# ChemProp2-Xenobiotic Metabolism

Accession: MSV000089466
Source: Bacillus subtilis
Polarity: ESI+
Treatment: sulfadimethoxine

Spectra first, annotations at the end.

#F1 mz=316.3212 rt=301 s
strong (>30%): 316.3210 [C19H42NO2+ precursor]
medium (5-30%): 57.0706 [C4H9+] 70.0658 71.0862 [C5H11+] 88.0763 106.0867
weak (<5%): 60.0451 79.0776 85.1017 [C6H13+] 88.0398 102.0919 106.0503 298.3096
#F2 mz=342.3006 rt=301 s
strong (>30%): 74.0971 [C4H12N+] 158.0601
medium (5-30%): 57.0706 [C4H9+] 62.0608 [C2H8NO+] 159.0681
weak (<5%): 74.0608 80.9485 85.8658 120.0658 302.3731 303.3384 324.2891
#F3 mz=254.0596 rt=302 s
strong (>30%): 108.0448 [C6H6NO+ loss of C4H6N2O2S] 156.0115 [C6H6NO2S+ loss of C4H6N2O]
medium (5-30%): 57.0705 [C4H9+ loss of C6H3N3O3S] 69.0706 [C5H9+ loss of C5H3N3O3S] 80.9484 81.0705 [C6H9+ loss of C4H3N3O3S] 92.0501 [C6H6N+ loss of C4H6N2O3S] 93.0580 [C6H7N+•] 95.0861 [C7H11+ loss of C3HN3O3S] 99.0559 [C4H7N2O+ loss of C6H5NO2S] 147.0792 [C8H9N3+•] 160.0870 [C9H10N3+ loss of CH2O3S] 218.2075 254.0590 [C10H12N3O3S+ precursor]
#F4 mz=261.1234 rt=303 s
strong (>30%): 70.0658 [C4H8N+ pyrrolinium (proline/pyrrolidine immonium)] 136.0758 [C8H10NO+ tyrosine immonium] 261.1237 [C14H17N2O3+ precursor]
medium (5-30%): 98.0605 [C5H8NO+ loss of C9H9NO2] 107.0496 [C7H7O+ hydroxybenzyl] 120.0811 154.0735 155.0816 [C7H11N2O2+ (*C1N=C(O)C2CCCN2C1=O)] 233.1284 [C13H17N2O2+ loss of CO]
weak (<5%): 86.0969 113.0715 [C5H9N2O+ loss of C9H8O2] 119.0493 [C8H7O+ loss of C6H10N2O2] 147.0439 [C9H7O2+ loss of C5H10N2O] 215.1171
#F5 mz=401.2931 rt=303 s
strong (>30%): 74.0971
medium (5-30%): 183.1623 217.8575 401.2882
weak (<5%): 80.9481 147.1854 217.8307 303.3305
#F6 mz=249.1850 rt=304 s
strong (>30%): 57.0706 [C4H9+ loss of C12H16O2] 133.0651 [C9H9O+ loss of C7H16O] 193.1224 [C12H17O2+ loss of C4H8] 249.1847 [C16H25O2+ precursor]
medium (5-30%): 91.0543 [C7H7+ loss of C9H18O2] 137.0598 [C8H9O2+ loss of C8H16] 147.0806 [C10H11O+ loss of C6H14O]
weak (<5%): 69.0337 [C4H5O+ loss of C12H20O] 71.0501 [C4H7O+ loss of C12H18O] 79.0547 [C6H7+ loss of C10H18O2] 109.1015 [C8H13+ loss of C8H12O2] 121.1012 [C9H13+ loss of C7H12O2] 136.0760 159.1169 [C12H15+ loss of C4H10O2]
#F7 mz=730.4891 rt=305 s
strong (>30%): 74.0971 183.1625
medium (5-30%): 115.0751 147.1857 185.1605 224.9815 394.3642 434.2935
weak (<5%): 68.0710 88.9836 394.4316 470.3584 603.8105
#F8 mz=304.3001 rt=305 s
strong (>30%): 58.0659 [C3H8N+] 91.0548 [C7H7+] 212.2374 [C14H30N+ loss of C7H8] 304.2998 [C21H38N+ precursor]
weak (<5%): 80.0501 [C5H6N+]
#F9 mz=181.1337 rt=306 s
strong (>30%): 153.1387 [C9H17N2+ loss of CO] 181.1337 [C10H17N2O+ precursor]
medium (5-30%): 70.0659 [C4H8N+ loss of C6H9NO] 85.0765 [C4H9N2+ loss of C6H8O] 96.0812 [C6H10N+ loss of C4H7NO] 97.0767 [C5H9N2+ loss of C5H8O]
weak (<5%): 68.0501 69.0703 86.0605 111.0922 [C6H11N2+ loss of C4H6O] 114.0552 124.1124 125.0715 153.1027 [C8H13N2O+ loss of C2H4]
#F10 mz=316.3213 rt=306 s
strong (>30%): 106.0867 316.3212 [C19H42NO2+ precursor]
medium (5-30%): 57.0706 [C4H9+] 70.0658 71.0862 [C5H11+] 88.0762
weak (<5%): 79.0779 79.0828 80.9483 85.1018 [C6H13+] 102.0917 217.8544 298.3105 [C19H40NO+ loss of H2O] 303.3159
#F11 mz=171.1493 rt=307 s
strong (>30%): 72.0451 [C3H6NO+ loss of C6H13N] 89.0715 [C3H9N2O+ loss of C6H10] 171.1494 [C9H19N2O+ precursor]
medium (5-30%): 55.0549 [C4H7+ loss of C5H12N2O] 69.0706 [C5H9+ loss of C4H10N2O] 72.0813 [C4H10N+ loss of C5H9NO] 83.0861 [C6H11+ loss of C3H8N2O] 86.0970 [C5H12N+ loss of C4H7NO] 97.0651 [C6H9O+ loss of C3H10N2] 98.0967 [C6H12N+ loss of C3H7NO] 114.0916 [C6H12NO+ loss of C3H7N] 126.0914 [C7H12NO+ loss of C2H7N] 147.9453
weak (<5%): 156.0934
#F12 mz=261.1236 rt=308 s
strong (>30%): 70.0658 [C4H8N+ pyrrolinium (proline/pyrrolidine immonium)] 98.0605 [C5H8NO+ loss of C9H9NO2] 136.0758 [C8H10NO+ tyrosine immonium] 261.1238 [C14H17N2O3+ precursor]
medium (5-30%): 107.0495 [C7H7O+ hydroxybenzyl] 120.0811 154.0734 155.0816 [C7H11N2O2+ (*C1N=C(O)C2CCCN2C1=O)] 233.1290 [C13H17N2O2+ loss of CO]
weak (<5%): 86.0966 113.0713 [C5H9N2O+ loss of C9H8O2] 119.0490 [C8H7O+ loss of C6H10N2O2] 147.0439 [C9H7O2+ loss of C5H10N2O] 179.1064
#F13 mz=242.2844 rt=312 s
strong (>30%): 57.0706 [C4H9+ loss of C12H27N] 71.0862 [C5H11+ loss of C11H25N] 85.1018 [C6H13+ loss of C10H23N] 242.2843 [C16H36N+ precursor]
medium (5-30%): 152.0582
weak (<5%): 187.1230 215.1184
#F14 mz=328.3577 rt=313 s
strong (>30%): 272.2949 [C17H38NO+ loss of C4H8] 328.3576 [C21H46NO+ precursor]
medium (5-30%): 57.0706 [C4H9+] 62.0608 [C2H8NO+] 71.0862 [C5H11+] 85.1018 [C6H13+] 118.1230 [C6H16NO+] 254.2840 [C17H36N+ loss of C4H10O]
weak (<5%): 74.0969 82.0870
#F15 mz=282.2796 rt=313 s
strong (>30%): 57.0706 [C4H9+] 69.0706 [C5H9+] 71.0862 [C5H11+] 282.2790 [C18H36NO+ precursor]
medium (5-30%): 55.0550 [C4H7+] 79.0549 [C6H7+] 81.0705 [C6H9+] 82.0657 [C5H8N+] 83.0861 [C6H11+ loss of C12H25NO] 93.0704 [C7H9+ loss of C11H27NO] 96.0813 [C6H10N+ loss of C12H26O] 110.0969 [C7H12N+ loss of C11H24O] 124.1124 [C8H14N+ loss of C10H22O] 138.1278 [C9H16N+ loss of C9H20O]
#F16 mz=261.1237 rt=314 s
strong (>30%): 70.0658 [C4H8N+ pyrrolinium (proline/pyrrolidine immonium)] 136.0759 [C8H10NO+ tyrosine immonium] 261.1242 [C14H17N2O3+ precursor]
medium (5-30%): 98.0605 [C5H8NO+ loss of C9H9NO2] 107.0496 [C7H7O+ hydroxybenzyl] 120.0812 154.0741 155.0818 [C7H11N2O2+ (*C1N=C(O)C2CCCN2C1=O)] 233.1289 [C13H17N2O2+ loss of CO]
weak (<5%): 86.0970 91.0546 113.0711 [C5H9N2O+ loss of C9H8O2] 147.0444 [C9H7O2+ loss of C5H10N2O] 215.1176
#F17 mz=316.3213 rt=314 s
strong (>30%): 106.0867 316.3212 [C19H42NO2+ precursor]
medium (5-30%): 57.0706 [C4H9+] 70.0659 71.0863 [C5H11+] 88.0763
weak (<5%): 79.0781 80.9484 82.9454 85.1018 [C6H13+] 102.0918 223.1896 254.2477 [C16H32NO+ loss of C3H10O] 298.3114 [C19H40NO+ loss of H2O]
#F18 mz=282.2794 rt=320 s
strong (>30%): 57.0706 [C4H9+] 69.0705 [C5H9+] 81.0705 [C6H9+] 95.0860 [C7H11+ loss of C11H25NO] 282.2788 [C18H36NO+ precursor]
medium (5-30%): 55.0550 [C4H7+] 67.0549 [C5H7+] 71.0862 [C5H11+] 79.0548 [C6H7+] 83.0861 [C6H11+ loss of C12H25NO] 93.0704 [C7H9+ loss of C11H27NO] 96.0813 [C6H10N+ loss of C12H26O] 97.1016 [C7H13+ loss of C11H23NO] 110.0969 [C7H12N+ loss of C11H24O]
#F19 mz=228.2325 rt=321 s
strong (>30%): 57.0706 [C4H9+ loss of C10H21NO] 228.2324 [C14H30NO+ precursor]
medium (5-30%): 60.0452 [C2H6NO+ loss of C12H24] 69.0707 [C5H9+ loss of C9H21NO] 71.0862 [C5H11+ loss of C9H19NO] 85.1018 [C6H13+ loss of C8H17NO]
weak (<5%): 55.0549 83.0859 [C6H11+ loss of C8H19NO] 86.0971 87.1002 97.1017 [C7H13+ loss of C7H17NO] 144.0288
#F20 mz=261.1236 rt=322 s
strong (>30%): 70.0658 [C4H8N+ pyrrolinium (proline/pyrrolidine immonium)] 136.0758 [C8H10NO+ tyrosine immonium] 261.1240 [C14H17N2O3+ precursor]
medium (5-30%): 98.0605 [C5H8NO+ loss of C9H9NO2] 107.0495 [C7H7O+ hydroxybenzyl] 120.0809 147.0441 [C9H7O2+ loss of C5H10N2O] 154.0738 155.0815 [C7H11N2O2+ (*C1N=C(O)C2CCCN2C1=O)] 233.1284 [C13H17N2O2+ loss of CO]
weak (<5%): 86.0603 113.0712 [C5H9N2O+ loss of C9H8O2] 188.1075 [C12H14NO+ loss of C2H3NO2] 215.1181

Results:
F1 (316.3212): The ion is C19H42NO2+.
F2 (342.3006): Ion C20H40NO3+, likely [M+H]+ of C20H39NO3; structure open.
F3 (254.0596): Ion C10H12N3O3S+, likely [M+H]+ of C10H11N3O3S; structure open. Likely class: Benzene and substituted derivatives.
F4 (261.1234): Putatively cyclo(tyrosyl-prolyl) (C14H16N2O3, [M+H]+): C1CCN2C(=O)C(Cc3ccc(O)cc3)N=C(O)C12. Class: Organic acids and derivatives > Carboxylic acids and derivatives.
F5 (401.2931): No confident match or formula.
F6 (249.1850): Ion C16H25O2+, likely [M+H]+ of C16H24O2; structure open.
Possible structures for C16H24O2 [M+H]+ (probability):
  41% 3',5'-Bis(tert-butyl)-4'-hydroxyacetophenone, CC(=O)c1cc(C(C)(C)C)c(O)c(C(C)(C)C)c1
  3% 1-(3,5-dibutyl-4-hydroxyphenyl)ethanone, CCCCc1cc(C(C)=O)cc(CCCC)c1O
  56% none of these
F7 (730.4891): No confident match or formula.
F8 (304.3001): [M]+ of C21H38N: Benzododecinium, CCCCCCCCCCCC[N+](C)(C)Cc1ccccc1, or an isomer much like it. Likely class: Benzene and substituted derivatives.
Possible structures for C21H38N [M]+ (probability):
  97% Benzododecinium, CCCCCCCCCCCC[N+](C)(C)Cc1ccccc1
  3% none of these
F9 (181.1337): The ion is C10H17N2O+. Likely class: Carboxylic acids and derivatives.
F10 (316.3213): The ion is C19H42NO2+.
F11 (171.1493): Ion C9H19N2O+, likely [M+H]+ of C9H18N2O; structure open.
Possible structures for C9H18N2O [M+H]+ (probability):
  24% 3-Cyclohexyl-1,1-dimethylurea, CN(C)C(=O)NC1CCCCC1
  76% none of these
F12 (261.1236): cyclo(tyrosyl-prolyl), C14H16N2O3, [M+H]+, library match (level 2). SMILES O=C1C(Cc2ccc(O)cc2)N=C(O)C2CCCN12. Compound class: Organic acids and derivatives / Carboxylic acids and derivatives.
F13 (242.2844): The ion is C16H36N+. Likely class: Organonitrogen compounds.
F14 (328.3577): Ion C21H46NO+, likely [M+H]+ of C21H45NO; structure open. Likely class: Organonitrogen compounds.
F15 (282.2796): The ion is C18H36NO+.
F16 (261.1237): Level 2: cyclo(tyrosyl-prolyl) | C14H16N2O3 | [M+H]+ | C1CCC2C(O)=NC(Cc3ccc(O)cc3)C(=O)N12. Class: Organic acids and derivatives / Carboxylic acids and derivatives.
F17 (316.3213): The ion is C19H42NO2+.
F18 (282.2794): The ion is C18H36NO+.
F19 (228.2325): Ion C14H30NO+, likely [M+H]+ of C14H29NO; structure open.
Possible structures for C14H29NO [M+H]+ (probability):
  12% N-dodecylacetamide, CCCCCCCCCCCCNC(C)=O
  3% Tetradecanamide, CCCCCCCCCCCCCC(N)=O
  85% none of these
F20 (261.1236): Neutral formula C14H16N2O3 ([M+H]+); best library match cyclo(tyrosyl-prolyl), SMILES O=C1C(Cc2ccc(O)cc2)N=C(O)C2CCCN12. Stereochemistry is not determined. Compound class: Carboxylic acids and derivatives.
